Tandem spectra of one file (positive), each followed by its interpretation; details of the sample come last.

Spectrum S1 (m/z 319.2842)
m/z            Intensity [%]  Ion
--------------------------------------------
151.0965       11.04          C6H15O4+ (loss of C12H24)
133.0861       9.56
130.0861       2.26
107.0706       4.07           C4H11O3+
89.0602        100.00
85.1017        19.96          C6H13+
71.0861        33.62          C5H11+
69.0704        2.47
57.0706        40.53          C4H9+
Call: Putatively Triethylene Glycol Monododecyl Ether (C18H38O4, [M+H]+): CCCCCCCCCCCCOCCOCCOCCO Chain, branch and double-bond positions are not determined. Retention 632 s.

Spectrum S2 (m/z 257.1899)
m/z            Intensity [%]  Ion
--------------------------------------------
257.1901       100.00         C18H25O+ precursor
215.1792       26.05          C16H23+ (loss of C2H2O)
201.1273       19.35          C14H17O+ (loss of C4H8)
173.1325       81.98          C13H17+ (loss of C5H8O)
171.1168       18.60          C13H15+ (loss of C5H10O)
161.1326       39.28          C12H17+ (loss of C6H8O)
159.1171       22.58          C12H15+ (loss of C6H10O)
145.1013       38.99          C11H13+ (loss of C7H12O)
135.1170       44.46          C10H15+ (loss of C8H10O)
133.1013       20.37          C10H13+ (loss of C8H12O)
131.0857       54.83          C10H11+ (loss of C8H14O)
123.0806       23.62          C8H11O+ (loss of C10H14)
119.0861       14.73          C9H11+ (loss of C9H14O)
95.0860        27.20          C7H11+ (loss of C11H14O)
Call: The ion is C18H25O+. Retention 620 s.

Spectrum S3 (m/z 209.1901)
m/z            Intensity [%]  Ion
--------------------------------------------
209.1900       100.00         C14H25O+ precursor
167.1431       27.10          C11H19O+ (loss of C3H6)
153.1274       33.86          C10H17O+ (loss of C4H8)
135.1169       31.69          C10H15+ (loss of C4H10O)
125.0963       30.57          C8H13O+ (loss of C6H12)
121.1014       9.46           C9H13+ (loss of C5H12O)
111.0807       26.17          C7H11O+ (loss of C7H14)
109.1015       14.25          C8H13+ (loss of C6H12O)
107.0859       25.24          C8H11+ (loss of C6H14O)
97.0652        9.72           C6H9O+ (loss of C8H16)
95.0860        21.31          C7H11+ (loss of C7H14O)
83.0861        10.44          C6H11+ (loss of C8H14O)
83.0497        9.36           C5H7O+ (loss of C9H18)
57.0706        17.97          C4H9+ (loss of C10H16O)
Call: The ion is C14H25O+. Retention 633 s.
Possible structures for C14H26O2 [M+H-H2O]+ (probability): 2,4,7,9-Tetramethyl-5-decyne-4,7-diol, CC(C)CC(C)(O)C#CC(C)(O)CC(C)C 0.30; something else 0.70

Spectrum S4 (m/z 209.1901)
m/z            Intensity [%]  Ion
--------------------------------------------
209.1898       100.00         C14H25O+ precursor
153.1274       56.88          C10H17O+ (loss of C4H8)
135.1169       25.51          C10H15+ (loss of C4H10O)
125.0963       65.97          C8H13O+ (loss of C6H12)
117.9598       16.96
111.0806       15.92          C7H11O+ (loss of C7H14)
107.0859       24.90          C8H11+ (loss of C6H14O)
105.0702       17.96          C8H9+ (loss of C6H16O)
95.0860        20.75          C7H11+ (loss of C7H14O)
93.0703        12.84          C7H9+ (loss of C7H16O)
83.0861        26.83          C6H11+ (loss of C8H14O)
69.0704        17.79          C5H9+ (loss of C9H16O)
69.0341        24.91          C4H5O+ (loss of C10H20)
55.0550        13.00          C4H7+ (loss of C10H18O)
Call: The ion is C14H25O+. Retention 612 s.

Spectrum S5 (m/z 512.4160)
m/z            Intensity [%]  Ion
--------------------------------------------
177.1120       8.51           C8H17O4+
133.0860       36.06          C6H13O3+
130.0863       2.21
117.0911       3.38
99.1172        3.49
97.1019        2.73
89.0602        100.00         C4H9O2+
87.0445        3.79
85.1017        17.50          C6H13+
74.0970        9.52
73.0654        6.69           C4H9O+
71.0862        26.07          C5H11+
69.0706        2.31
57.0706        29.91          C4H9+
Call: The ion is C26H58NO8+. Likely class: Organooxygen compounds. Retention 628 s.

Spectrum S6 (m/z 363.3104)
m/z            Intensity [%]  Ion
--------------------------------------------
212.9731       3.64
195.1227       5.09           C8H19O5+ (loss of C12H24)
177.1122       2.71
151.0965       3.26           C6H15O4+
133.0861       22.02
130.0865       2.04
107.0706       4.82           C4H11O3+
99.1174        2.01           C7H15+
89.0602        100.00
85.1018        19.65          C6H13+
73.0654        4.10           C4H9O+
71.0862        33.74          C5H11+
69.0706        3.03           C5H9+
57.0706        39.72          C4H9+
Call: Neutral formula C20H42O5 ([M+H]+); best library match 3,6,9,12-Tetraoxatetracosan-1-ol, SMILES CCCCCCCCCCCCOCCOCCOCCOCCO. The spectrum does not place double bonds or branches. Retention 631 s.

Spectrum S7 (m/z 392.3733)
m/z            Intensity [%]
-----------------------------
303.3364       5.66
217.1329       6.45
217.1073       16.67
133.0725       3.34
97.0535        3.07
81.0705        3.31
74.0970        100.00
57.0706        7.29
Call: Unassigned. Retention 619 s.

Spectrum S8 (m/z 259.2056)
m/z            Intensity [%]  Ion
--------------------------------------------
259.2059       100.00         C18H27O+ precursor
241.1953       43.21          C18H25+ (loss of H2O)
199.1479       43.55          C15H19+ (loss of C3H8O)
185.1323       35.30          C14H17+ (loss of C4H10O)
175.1484       21.92          C13H19+ (loss of C5H8O)
173.1323       22.97          C13H17+ (loss of C5H10O)
171.1168       30.30          C13H15+ (loss of C5H12O)
163.1118       96.04          C11H15O+ (loss of C7H12)
157.1017       27.47          C12H13+ (loss of C6H14O)
149.0961       30.71          C10H13O+ (loss of C8H14)
147.1171       22.00          C11H15+ (loss of C7H12O)
133.1012       25.63          C10H13+ (loss of C8H14O)
121.1014       25.24          C9H13+ (loss of C9H14O)
119.0859       21.23          C9H11+ (loss of C9H16O)
Call: The ion is C18H27O+. Retention 613 s.

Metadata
Source given for the study: environmental samples
Instrument: Q Exactive HF
Preparation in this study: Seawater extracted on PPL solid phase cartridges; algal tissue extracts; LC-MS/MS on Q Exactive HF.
Material: seawater dissolved organic matter
Setting: kelp forest site 1
Extract: PPL solid phase extraction
Water position: Benthos
Study: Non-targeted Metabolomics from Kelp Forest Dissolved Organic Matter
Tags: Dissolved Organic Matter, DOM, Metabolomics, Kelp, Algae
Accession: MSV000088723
